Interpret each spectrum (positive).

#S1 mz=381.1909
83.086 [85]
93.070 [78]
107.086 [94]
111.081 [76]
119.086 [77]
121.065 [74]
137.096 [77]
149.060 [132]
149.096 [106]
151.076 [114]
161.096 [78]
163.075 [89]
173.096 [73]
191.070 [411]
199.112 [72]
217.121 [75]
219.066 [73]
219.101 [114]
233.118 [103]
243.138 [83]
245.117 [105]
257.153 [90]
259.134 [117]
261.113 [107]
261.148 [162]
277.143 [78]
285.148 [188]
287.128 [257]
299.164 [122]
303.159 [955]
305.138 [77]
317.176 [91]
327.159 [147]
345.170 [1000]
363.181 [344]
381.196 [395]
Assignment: C20H29O7+; most likely C20H28O7 as [M+H]+. No structure assigned. RT = 363 s.
Peak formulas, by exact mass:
- 83.086 = C6H11+
- 93.070 = C7H9+
- 107.086 = C8H11+
- 111.081 = C7H11O+
- 119.086 = C9H11+
- 121.065 = C8H9O+
- 137.096 = C9H13O+
- 149.060 = C9H9O2+
- 149.096 = C10H13O+
- 151.076 = C9H11O2+
- 161.096 = C11H13O+
- 163.075 = C10H11O2+
- 173.096 = C12H13O+
- 191.070 = C11H11O3+
- 199.112 = C14H15O+
- 219.066 = C12H11O4+
- 219.101 = C13H15O3+
- 233.118 = C14H17O3+
- 243.138 = C16H19O2+
- 245.117 = C15H17O3+
- 257.153 = C17H21O2+
- 259.134 = C16H19O3+
- 261.113 = C15H17O4+
- 261.148 = C16H21O3+
- 287.128 = C17H19O4+
- 299.164 = C19H23O3+
- 303.159 = C18H23O4+
- 305.138 = C17H21O5+
- 317.176 = C19H25O4+
- 327.159 = C20H23O4+
- 345.170 = C20H25O5+
- 363.181 = C20H27O6+

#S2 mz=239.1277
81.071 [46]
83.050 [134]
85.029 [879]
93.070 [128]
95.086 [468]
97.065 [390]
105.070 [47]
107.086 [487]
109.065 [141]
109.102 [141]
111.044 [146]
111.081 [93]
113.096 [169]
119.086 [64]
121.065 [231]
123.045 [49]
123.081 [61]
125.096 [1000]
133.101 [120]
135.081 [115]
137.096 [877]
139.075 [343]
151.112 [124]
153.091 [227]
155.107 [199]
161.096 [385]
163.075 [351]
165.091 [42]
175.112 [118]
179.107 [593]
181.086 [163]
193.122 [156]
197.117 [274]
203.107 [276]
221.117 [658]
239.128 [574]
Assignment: Ion formula C13H19O4+; adduct and structure open. RT = 364 s.
Peak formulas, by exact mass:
- 81.071 = C6H9+
- 83.050 = C5H7O+
- 85.029 = C4H5O2+
- 93.070 = C7H9+
- 95.086 = C7H11+
- 97.065 = C6H9O+
- 105.070 = C8H9+
- 107.086 = C8H11+
- 109.065 = C7H9O+
- 109.102 = C8H13+
- 111.044 = C6H7O2+
- 111.081 = C7H11O+
- 113.096 = C7H13O+
- 119.086 = C9H11+
- 121.065 = C8H9O+
- 123.045 = C7H7O2+
- 123.081 = C8H11O+
- 125.096 = C8H13O+
- 133.101 = C10H13+
- 135.081 = C9H11O+
- 137.096 = C9H13O+
- 139.075 = C8H11O2+
- 151.112 = C10H15O+
- 153.091 = C9H13O2+
- 155.107 = C9H15O2+
- 161.096 = C11H13O+
- 163.075 = C10H11O2+
- 165.091 = C10H13O2+
- 175.112 = C12H15O+
- 179.107 = C11H15O2+
- 181.086 = C10H13O3+
- 193.122 = C12H17O2+
- 197.117 = C11H17O3+
- 203.107 = C13H15O2+
- 221.117 = C13H17O3+
- 239.128 = C13H19O4+ (precursor)

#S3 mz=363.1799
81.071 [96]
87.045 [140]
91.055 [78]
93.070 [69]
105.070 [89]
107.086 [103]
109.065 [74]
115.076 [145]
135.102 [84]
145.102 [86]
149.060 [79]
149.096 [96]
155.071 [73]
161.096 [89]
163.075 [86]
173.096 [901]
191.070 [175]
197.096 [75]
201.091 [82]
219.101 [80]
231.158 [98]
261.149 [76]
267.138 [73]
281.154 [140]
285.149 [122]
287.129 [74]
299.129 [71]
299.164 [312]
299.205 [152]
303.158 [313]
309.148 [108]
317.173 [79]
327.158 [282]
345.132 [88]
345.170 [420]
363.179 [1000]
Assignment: Ion formula C20H27O6+; adduct and structure open. RT = 364 s.
Peak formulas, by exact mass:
- 81.071 = C6H9+
- 87.045 = C4H7O2+
- 91.055 = C7H7+
- 93.070 = C7H9+
- 105.070 = C8H9+
- 107.086 = C8H11+
- 109.065 = C7H9O+
- 115.076 = C6H11O2+
- 135.102 = C6H15O3+
- 145.102 = C11H13+
- 149.060 = C9H9O2+
- 149.096 = C10H13O+
- 155.071 = C8H11O3+
- 161.096 = C11H13O+
- 163.075 = C10H11O2+
- 173.096 = C12H13O+
- 191.070 = C11H11O3+
- 197.096 = C14H13O+
- 201.091 = C13H13O2+
- 219.101 = C13H15O3+
- 261.149 = C16H21O3+
- 267.138 = C18H19O2+
- 281.154 = C19H21O2+
- 285.149 = C18H21O3+
- 287.129 = C17H19O4+
- 299.129 = C18H19O4+
- 299.164 = C19H23O3+
- 303.158 = C18H23O4+
- 309.148 = C20H21O3+
- 327.158 = C20H23O4+
- 345.170 = C20H25O5+
- 363.179 = C20H27O6+ (precursor)

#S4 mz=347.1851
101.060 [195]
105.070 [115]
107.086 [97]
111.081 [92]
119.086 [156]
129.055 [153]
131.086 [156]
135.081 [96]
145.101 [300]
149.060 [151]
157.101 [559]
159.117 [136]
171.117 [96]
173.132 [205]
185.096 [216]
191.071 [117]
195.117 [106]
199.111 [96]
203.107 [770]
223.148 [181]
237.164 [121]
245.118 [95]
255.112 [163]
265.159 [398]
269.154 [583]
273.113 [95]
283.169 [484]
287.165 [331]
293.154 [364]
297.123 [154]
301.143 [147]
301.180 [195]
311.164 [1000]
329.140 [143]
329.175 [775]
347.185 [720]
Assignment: Ion formula C20H27O5+; adduct and structure open. RT = 365 s.
Peak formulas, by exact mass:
- 101.060 = C5H9O2+
- 105.070 = C8H9+
- 107.086 = C8H11+
- 111.081 = C7H11O+
- 119.086 = C9H11+
- 129.055 = C6H9O3+
- 131.086 = C10H11+
- 135.081 = C9H11O+
- 145.101 = C11H13+
- 149.060 = C9H9O2+
- 157.101 = C12H13+
- 159.117 = C12H15+
- 171.117 = C13H15+
- 173.132 = C13H17+
- 185.096 = C13H13O+
- 191.071 = C11H11O3+
- 195.117 = C15H15+
- 199.111 = C14H15O+
- 203.107 = C13H15O2+
- 223.148 = C17H19+
- 237.164 = C18H21+
- 245.118 = C15H17O3+
- 265.159 = C19H21O+
- 269.154 = C18H21O2+
- 273.113 = C16H17O4+
- 283.169 = C19H23O2+
- 287.165 = C18H23O3+
- 293.154 = C20H21O2+
- 301.143 = C18H21O4+
- 301.180 = C19H25O3+
- 311.164 = C20H23O3+
- 329.175 = C20H25O4+
- 347.185 = C20H27O5+ (precursor)

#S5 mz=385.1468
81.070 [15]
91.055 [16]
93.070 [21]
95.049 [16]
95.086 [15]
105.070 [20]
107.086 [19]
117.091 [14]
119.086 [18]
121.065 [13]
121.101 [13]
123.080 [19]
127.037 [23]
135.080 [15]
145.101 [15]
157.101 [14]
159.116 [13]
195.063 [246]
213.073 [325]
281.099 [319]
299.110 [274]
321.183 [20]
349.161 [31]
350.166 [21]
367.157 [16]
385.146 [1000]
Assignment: C16H26NaO9+; most likely C16H26O9 as [M+Na]+. No structure assigned. RT = 365 s.
Chance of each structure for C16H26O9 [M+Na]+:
- CC(O)CC(=O)OC(C)CC(=O)OC(C)CC(=O)OC(C)CC(=O)O 0.46
- CCC(O)C(=O)OC(CC)C(=O)OC(CC)C(=O)OC(CC)C(=O)O 0.04
- something else 0.50
Peak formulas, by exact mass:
- 81.070 = C6H9+
- 91.055 = C7H7+
- 93.070 = C7H9+
- 95.049 = C6H7O+
- 95.086 = C7H11+
- 105.070 = C8H9+
- 107.086 = C8H11+
- 117.091 = C6H13O2+
- 119.086 = C9H11+
- 121.065 = C8H9O+
- 121.101 = C9H13+
- 123.080 = C8H11O+
- 127.037 = C4H8NaO3+
- 135.080 = C9H11O+
- 145.101 = C11H13+
- 157.101 = C12H13+
- 159.116 = C12H15+
- 195.063 = C8H12NaO4+
- 213.073 = C8H14NaO5+
- 281.099 = C12H18NaO6+
- 299.110 = C12H20NaO7+
- 385.146 = C16H26NaO9+ (precursor)

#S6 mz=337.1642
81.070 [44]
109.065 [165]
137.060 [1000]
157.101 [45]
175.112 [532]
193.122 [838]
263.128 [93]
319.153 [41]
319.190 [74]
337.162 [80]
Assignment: C18H25O6+; most likely C18H24O6 as [M+H]+. No structure assigned. RT = 367 s.
Peak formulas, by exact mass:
- 81.070 = C6H9+
- 109.065 = C7H9O+
- 137.060 = C8H9O2+
- 157.101 = C12H13+
- 175.112 = C12H15O+
- 193.122 = C12H17O2+
- 263.128 = C15H19O4+
- 337.162 = C18H25O6+ (precursor)

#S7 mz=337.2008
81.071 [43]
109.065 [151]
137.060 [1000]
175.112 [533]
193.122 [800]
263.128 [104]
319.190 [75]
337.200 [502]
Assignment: Tentative composition C19H29O5+. RT = 368 s.
Peak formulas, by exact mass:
- 81.071 = C6H9+
- 109.065 = C7H9O+
- 137.060 = C8H9O2+
- 175.112 = C12H15O+
- 193.122 = C12H17O2+
- 263.128 = C15H19O4+
- 319.190 = C19H27O4+
- 337.200 = C19H29O5+ (precursor)

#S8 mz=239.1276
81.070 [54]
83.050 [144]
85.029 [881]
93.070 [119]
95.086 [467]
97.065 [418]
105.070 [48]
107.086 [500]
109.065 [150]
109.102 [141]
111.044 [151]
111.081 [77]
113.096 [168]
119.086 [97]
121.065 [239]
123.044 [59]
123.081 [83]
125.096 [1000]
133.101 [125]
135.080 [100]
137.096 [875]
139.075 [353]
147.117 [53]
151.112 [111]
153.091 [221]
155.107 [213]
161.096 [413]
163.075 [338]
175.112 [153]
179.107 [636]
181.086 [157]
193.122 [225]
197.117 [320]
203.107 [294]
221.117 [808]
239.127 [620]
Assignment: C13H19O4+; most likely C13H18O4 as [M+H]+. No structure assigned. RT = 370 s.
Peak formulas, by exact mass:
- 81.070 = C6H9+
- 83.050 = C5H7O+
- 85.029 = C4H5O2+
- 93.070 = C7H9+
- 95.086 = C7H11+
- 97.065 = C6H9O+
- 105.070 = C8H9+
- 107.086 = C8H11+
- 109.065 = C7H9O+
- 109.102 = C8H13+
- 111.044 = C6H7O2+
- 111.081 = C7H11O+
- 113.096 = C7H13O+
- 119.086 = C9H11+
- 121.065 = C8H9O+
- 123.044 = C7H7O2+
- 123.081 = C8H11O+
- 125.096 = C8H13O+
- 133.101 = C10H13+
- 135.080 = C9H11O+
- 137.096 = C9H13O+
- 139.075 = C8H11O2+
- 147.117 = C11H15+
- 151.112 = C10H15O+
- 153.091 = C9H13O2+
- 155.107 = C9H15O2+
- 161.096 = C11H13O+
- 163.075 = C10H11O2+
- 175.112 = C12H15O+
- 179.107 = C11H15O2+
- 181.086 = C10H13O3+
- 193.122 = C12H17O2+
- 197.117 = C11H17O3+
- 203.107 = C13H15O2+
- 221.117 = C13H17O3+
- 239.127 = C13H19O4+ (precursor)

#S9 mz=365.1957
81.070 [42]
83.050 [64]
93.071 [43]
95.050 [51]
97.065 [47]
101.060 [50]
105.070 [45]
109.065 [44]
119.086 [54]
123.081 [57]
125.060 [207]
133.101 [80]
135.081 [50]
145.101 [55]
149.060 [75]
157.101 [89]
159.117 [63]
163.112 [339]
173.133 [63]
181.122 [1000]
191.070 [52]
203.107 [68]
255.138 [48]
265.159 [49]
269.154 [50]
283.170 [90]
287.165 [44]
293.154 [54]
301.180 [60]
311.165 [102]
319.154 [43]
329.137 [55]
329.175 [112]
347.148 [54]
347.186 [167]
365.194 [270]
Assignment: Ion formula C20H29O6+; adduct and structure open. RT = 370 s.
Peak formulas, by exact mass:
- 81.070 = C6H9+
- 83.050 = C5H7O+
- 93.071 = C7H9+
- 95.050 = C6H7O+
- 97.065 = C6H9O+
- 101.060 = C5H9O2+
- 105.070 = C8H9+
- 109.065 = C7H9O+
- 119.086 = C9H11+
- 123.081 = C8H11O+
- 125.060 = C7H9O2+
- 133.101 = C10H13+
- 135.081 = C9H11O+
- 145.101 = C11H13+
- 149.060 = C9H9O2+
- 157.101 = C12H13+
- 159.117 = C12H15+
- 163.112 = C11H15O+
- 173.133 = C13H17+
- 181.122 = C11H17O2+
- 191.070 = C11H11O3+
- 203.107 = C13H15O2+
- 255.138 = C17H19O2+
- 265.159 = C19H21O+
- 269.154 = C18H21O2+
- 283.170 = C19H23O2+
- 287.165 = C18H23O3+
- 293.154 = C20H21O2+
- 301.180 = C19H25O3+
- 311.165 = C20H23O3+
- 319.154 = C18H23O5+
- 329.175 = C20H25O4+
- 347.186 = C20H27O5+
- 365.194 = C20H29O6+ (precursor)

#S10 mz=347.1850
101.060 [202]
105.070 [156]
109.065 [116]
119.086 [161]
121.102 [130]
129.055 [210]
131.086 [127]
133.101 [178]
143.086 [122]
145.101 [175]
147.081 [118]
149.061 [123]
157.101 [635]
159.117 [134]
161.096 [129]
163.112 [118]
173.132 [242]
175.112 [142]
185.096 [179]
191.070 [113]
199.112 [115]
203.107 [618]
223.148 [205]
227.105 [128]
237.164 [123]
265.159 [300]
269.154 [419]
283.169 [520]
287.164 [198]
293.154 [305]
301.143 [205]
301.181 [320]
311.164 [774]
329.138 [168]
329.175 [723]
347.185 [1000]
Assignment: Ion formula C20H27O5+; adduct and structure open. RT = 371 s.
Peak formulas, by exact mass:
- 101.060 = C5H9O2+
- 105.070 = C8H9+
- 109.065 = C7H9O+
- 119.086 = C9H11+
- 121.102 = C9H13+
- 129.055 = C6H9O3+
- 131.086 = C10H11+
- 133.101 = C10H13+
- 143.086 = C11H11+
- 145.101 = C11H13+
- 147.081 = C10H11O+
- 157.101 = C12H13+
- 159.117 = C12H15+
- 161.096 = C11H13O+
- 163.112 = C11H15O+
- 173.132 = C13H17+
- 175.112 = C12H15O+
- 185.096 = C13H13O+
- 191.070 = C11H11O3+
- 199.112 = C14H15O+
- 203.107 = C13H15O2+
- 223.148 = C17H19+
- 237.164 = C18H21+
- 265.159 = C19H21O+
- 269.154 = C18H21O2+
- 283.169 = C19H23O2+
- 287.164 = C18H23O3+
- 293.154 = C20H21O2+
- 301.143 = C18H21O4+
- 301.181 = C19H25O3+
- 311.164 = C20H23O3+
- 329.175 = C20H25O4+
- 347.185 = C20H27O5+ (precursor)

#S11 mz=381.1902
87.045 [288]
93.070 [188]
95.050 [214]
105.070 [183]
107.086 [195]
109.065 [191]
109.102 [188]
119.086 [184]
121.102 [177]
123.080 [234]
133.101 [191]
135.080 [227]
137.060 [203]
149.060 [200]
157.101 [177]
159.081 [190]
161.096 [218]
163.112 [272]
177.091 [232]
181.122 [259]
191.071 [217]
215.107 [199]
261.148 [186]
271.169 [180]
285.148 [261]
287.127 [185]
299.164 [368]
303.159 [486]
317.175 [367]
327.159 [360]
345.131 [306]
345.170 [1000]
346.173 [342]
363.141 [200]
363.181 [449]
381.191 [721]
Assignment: C20H29O7+; most likely C20H28O7 as [M+H]+. No structure assigned. RT = 373 s.
Peak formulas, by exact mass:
- 87.045 = C4H7O2+
- 93.070 = C7H9+
- 95.050 = C6H7O+
- 105.070 = C8H9+
- 107.086 = C8H11+
- 109.065 = C7H9O+
- 109.102 = C8H13+
- 119.086 = C9H11+
- 121.102 = C9H13+
- 123.080 = C8H11O+
- 133.101 = C10H13+
- 135.080 = C9H11O+
- 137.060 = C8H9O2+
- 149.060 = C9H9O2+
- 157.101 = C12H13+
- 159.081 = C11H11O+
- 161.096 = C11H13O+
- 163.112 = C11H15O+
- 177.091 = C11H13O2+
- 181.122 = C11H17O2+
- 191.071 = C11H11O3+
- 215.107 = C14H15O2+
- 261.148 = C16H21O3+
- 271.169 = C18H23O2+
- 285.148 = C18H21O3+
- 299.164 = C19H23O3+
- 303.159 = C18H23O4+
- 317.175 = C19H25O4+
- 327.159 = C20H23O4+
- 345.170 = C20H25O5+
- 363.181 = C20H27O6+
- 381.191 = C20H29O7+ (precursor)

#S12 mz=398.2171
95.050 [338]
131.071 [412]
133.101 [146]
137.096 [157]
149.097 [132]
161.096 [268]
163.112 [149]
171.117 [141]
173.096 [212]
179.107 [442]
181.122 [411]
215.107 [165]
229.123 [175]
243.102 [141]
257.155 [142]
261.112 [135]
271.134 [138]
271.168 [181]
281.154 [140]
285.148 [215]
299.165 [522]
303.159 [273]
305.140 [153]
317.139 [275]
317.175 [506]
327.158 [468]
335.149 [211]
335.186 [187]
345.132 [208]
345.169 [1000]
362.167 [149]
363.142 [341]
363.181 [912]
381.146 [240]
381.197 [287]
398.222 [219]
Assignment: C20H32NO7+; most likely C20H28O7 as [M+NH4]+. No structure assigned. RT = 375 s.
Peak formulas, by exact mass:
- 95.050 = C6H7O+
- 131.071 = C6H11O3+
- 133.101 = C10H13+
- 137.096 = C9H13O+
- 149.097 = C10H13O+
- 161.096 = C11H13O+
- 163.112 = C11H15O+
- 171.117 = C13H15+
- 173.096 = C12H13O+
- 179.107 = C11H15O2+
- 181.122 = C11H17O2+
- 215.107 = C14H15O2+
- 257.155 = C17H21O2+
- 271.134 = C17H19O3+
- 281.154 = C19H21O2+
- 285.148 = C18H21O3+
- 299.165 = C19H23O3+
- 303.159 = C18H23O4+
- 305.140 = C17H21O5+
- 317.139 = C18H21O5+
- 317.175 = C19H25O4+
- 335.149 = C18H23O6+
- 335.186 = C19H27O5+
- 345.169 = C20H25O5+
- 363.181 = C20H27O6+
- 398.222 = C20H32NO7+ (precursor)

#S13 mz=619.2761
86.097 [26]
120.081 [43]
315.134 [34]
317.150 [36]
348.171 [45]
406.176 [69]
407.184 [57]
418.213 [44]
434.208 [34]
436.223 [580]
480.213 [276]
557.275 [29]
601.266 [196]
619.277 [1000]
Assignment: C33H39N4O8+; most likely C33H38N4O8 as [M+H]+. No structure assigned. RT = 376 s.
Peak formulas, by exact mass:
- 86.097 = C5H12N+
- 120.081 = C8H10N+
- 315.134 = C17H19N2O4+
- 317.150 = C17H21N2O4+
- 348.171 = C21H22N3O2+
- 406.176 = C23H24N3O4+
- 418.213 = C25H28N3O3+
- 434.208 = C25H28N3O4+
- 436.223 = C25H30N3O4+
- 480.213 = C26H30N3O6+
- 601.266 = C33H37N4O7+
- 619.277 = C33H39N4O8+ (precursor)

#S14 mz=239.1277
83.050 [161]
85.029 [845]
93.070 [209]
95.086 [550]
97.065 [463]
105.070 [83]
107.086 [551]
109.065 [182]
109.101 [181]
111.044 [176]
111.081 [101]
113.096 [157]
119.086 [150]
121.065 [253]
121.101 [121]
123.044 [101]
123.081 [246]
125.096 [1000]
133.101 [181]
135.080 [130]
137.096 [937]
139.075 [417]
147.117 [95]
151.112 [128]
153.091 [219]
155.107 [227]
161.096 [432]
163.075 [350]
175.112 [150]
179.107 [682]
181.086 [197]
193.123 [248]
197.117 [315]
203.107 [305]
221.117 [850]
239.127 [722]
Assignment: C13H19O4+; most likely C13H18O4 as [M+H]+. No structure assigned. RT = 376 s.
Peak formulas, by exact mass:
- 83.050 = C5H7O+
- 85.029 = C4H5O2+
- 93.070 = C7H9+
- 95.086 = C7H11+
- 97.065 = C6H9O+
- 105.070 = C8H9+
- 107.086 = C8H11+
- 109.065 = C7H9O+
- 109.101 = C8H13+
- 111.044 = C6H7O2+
- 111.081 = C7H11O+
- 113.096 = C7H13O+
- 119.086 = C9H11+
- 121.065 = C8H9O+
- 121.101 = C9H13+
- 123.044 = C7H7O2+
- 123.081 = C8H11O+
- 125.096 = C8H13O+
- 133.101 = C10H13+
- 135.080 = C9H11O+
- 137.096 = C9H13O+
- 139.075 = C8H11O2+
- 147.117 = C11H15+
- 151.112 = C10H15O+
- 153.091 = C9H13O2+
- 155.107 = C9H15O2+
- 161.096 = C11H13O+
- 163.075 = C10H11O2+
- 175.112 = C12H15O+
- 179.107 = C11H15O2+
- 181.086 = C10H13O3+
- 193.123 = C12H17O2+
- 197.117 = C11H17O3+
- 203.107 = C13H15O2+
- 221.117 = C13H17O3+
- 239.127 = C13H19O4+ (precursor)

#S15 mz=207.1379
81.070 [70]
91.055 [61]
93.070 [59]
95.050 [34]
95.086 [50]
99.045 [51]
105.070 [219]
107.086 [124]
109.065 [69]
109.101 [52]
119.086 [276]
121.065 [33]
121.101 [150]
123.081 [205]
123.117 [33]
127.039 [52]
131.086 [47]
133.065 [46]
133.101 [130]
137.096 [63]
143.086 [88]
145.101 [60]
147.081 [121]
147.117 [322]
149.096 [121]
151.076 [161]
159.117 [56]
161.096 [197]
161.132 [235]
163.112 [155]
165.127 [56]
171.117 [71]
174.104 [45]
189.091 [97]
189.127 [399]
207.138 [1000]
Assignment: Ion formula C13H19O2+; adduct and structure open. RT = 377 s.
Peak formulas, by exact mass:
- 81.070 = C6H9+
- 91.055 = C7H7+
- 93.070 = C7H9+
- 95.050 = C6H7O+
- 95.086 = C7H11+
- 99.045 = C5H7O2+
- 105.070 = C8H9+
- 107.086 = C8H11+
- 109.065 = C7H9O+
- 109.101 = C8H13+
- 119.086 = C9H11+
- 121.065 = C8H9O+
- 121.101 = C9H13+
- 123.081 = C8H11O+
- 123.117 = C9H15+
- 131.086 = C10H11+
- 133.065 = C9H9O+
- 133.101 = C10H13+
- 137.096 = C9H13O+
- 143.086 = C11H11+
- 145.101 = C11H13+
- 147.081 = C10H11O+
- 147.117 = C11H15+
- 149.096 = C10H13O+
- 151.076 = C9H11O2+
- 159.117 = C12H15+
- 161.096 = C11H13O+
- 161.132 = C12H17+
- 163.112 = C11H15O+
- 165.127 = C11H17O+
- 171.117 = C13H15+
- 174.104 = C12H14O+•
- 189.127 = C13H17O+
- 207.138 = C13H19O2+ (precursor)

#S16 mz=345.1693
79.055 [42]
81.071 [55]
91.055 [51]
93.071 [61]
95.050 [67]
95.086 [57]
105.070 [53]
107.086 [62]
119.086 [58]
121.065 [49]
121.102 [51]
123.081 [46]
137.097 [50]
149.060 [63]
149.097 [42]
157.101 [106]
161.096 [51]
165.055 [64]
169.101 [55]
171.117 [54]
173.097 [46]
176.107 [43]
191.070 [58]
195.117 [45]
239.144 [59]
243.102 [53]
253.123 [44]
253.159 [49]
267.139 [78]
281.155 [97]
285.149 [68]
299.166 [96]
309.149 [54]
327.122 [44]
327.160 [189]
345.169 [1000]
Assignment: Ion formula C20H25O5+; adduct and structure open. RT = 377 s.
Peak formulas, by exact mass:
- 79.055 = C6H7+
- 81.071 = C6H9+
- 91.055 = C7H7+
- 93.071 = C7H9+
- 95.050 = C6H7O+
- 95.086 = C7H11+
- 105.070 = C8H9+
- 107.086 = C8H11+
- 119.086 = C9H11+
- 121.065 = C8H9O+
- 121.102 = C9H13+
- 123.081 = C8H11O+
- 137.097 = C9H13O+
- 149.060 = C9H9O2+
- 149.097 = C10H13O+
- 157.101 = C12H13+
- 161.096 = C11H13O+
- 165.055 = C9H9O3+
- 169.101 = C13H13+
- 171.117 = C13H15+
- 173.097 = C12H13O+
- 191.070 = C11H11O3+
- 195.117 = C15H15+
- 239.144 = C17H19O+
- 243.102 = C15H15O3+
- 253.123 = C17H17O2+
- 253.159 = C18H21O+
- 267.139 = C18H19O2+
- 281.155 = C19H21O2+
- 285.149 = C18H21O3+
- 299.166 = C19H23O3+
- 309.149 = C20H21O3+
- 327.160 = C20H23O4+
- 345.169 = C20H25O5+ (precursor)

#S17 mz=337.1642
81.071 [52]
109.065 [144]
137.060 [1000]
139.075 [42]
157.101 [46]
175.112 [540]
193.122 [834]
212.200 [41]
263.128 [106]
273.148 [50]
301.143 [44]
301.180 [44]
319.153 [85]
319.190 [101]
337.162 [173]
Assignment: C18H25O6+; most likely C18H24O6 as [M+H]+. No structure assigned. RT = 378 s.
Peak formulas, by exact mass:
- 81.071 = C6H9+
- 109.065 = C7H9O+
- 137.060 = C8H9O2+
- 139.075 = C8H11O2+
- 157.101 = C12H13+
- 175.112 = C12H15O+
- 193.122 = C12H17O2+
- 263.128 = C15H19O4+
- 273.148 = C17H21O3+
- 301.143 = C18H21O4+
- 337.162 = C18H25O6+ (precursor)

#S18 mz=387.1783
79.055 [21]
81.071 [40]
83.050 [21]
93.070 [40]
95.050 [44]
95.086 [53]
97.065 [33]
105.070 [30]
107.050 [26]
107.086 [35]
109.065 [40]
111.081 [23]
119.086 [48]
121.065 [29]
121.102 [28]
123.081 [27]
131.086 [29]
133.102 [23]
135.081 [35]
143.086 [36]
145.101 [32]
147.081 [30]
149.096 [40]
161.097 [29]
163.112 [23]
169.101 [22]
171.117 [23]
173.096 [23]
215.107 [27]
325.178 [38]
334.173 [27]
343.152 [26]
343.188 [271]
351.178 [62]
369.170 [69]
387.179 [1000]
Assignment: C20H28NaO6+; most likely C20H28O6 as [M+Na]+. No structure assigned. RT = 379 s.
Peak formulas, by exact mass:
- 79.055 = C6H7+
- 81.071 = C6H9+
- 83.050 = C5H7O+
- 93.070 = C7H9+
- 95.050 = C6H7O+
- 95.086 = C7H11+
- 97.065 = C6H9O+
- 105.070 = C8H9+
- 107.050 = C7H7O+
- 107.086 = C8H11+
- 109.065 = C7H9O+
- 111.081 = C7H11O+
- 119.086 = C9H11+
- 121.065 = C8H9O+
- 121.102 = C9H13+
- 123.081 = C8H11O+
- 131.086 = C10H11+
- 133.102 = C10H13+
- 135.081 = C9H11O+
- 143.086 = C11H11+
- 145.101 = C11H13+
- 147.081 = C10H11O+
- 149.096 = C10H13O+
- 161.097 = C11H13O+
- 163.112 = C11H15O+
- 169.101 = C13H13+
- 171.117 = C13H15+
- 173.096 = C12H13O+
- 215.107 = C14H15O2+
- 325.178 = C19H26NaO3+
- 343.152 = C18H24NaO5+
- 343.188 = C19H28NaO4+
- 387.179 = C20H28NaO6+ (precursor)

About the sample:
Source given for the study: environmental samples
Acquired on: Q Exactive
Extract: PPL solid-phase extraction
Material: seawater dissolved organic matter
Method: positive mode
Dataset: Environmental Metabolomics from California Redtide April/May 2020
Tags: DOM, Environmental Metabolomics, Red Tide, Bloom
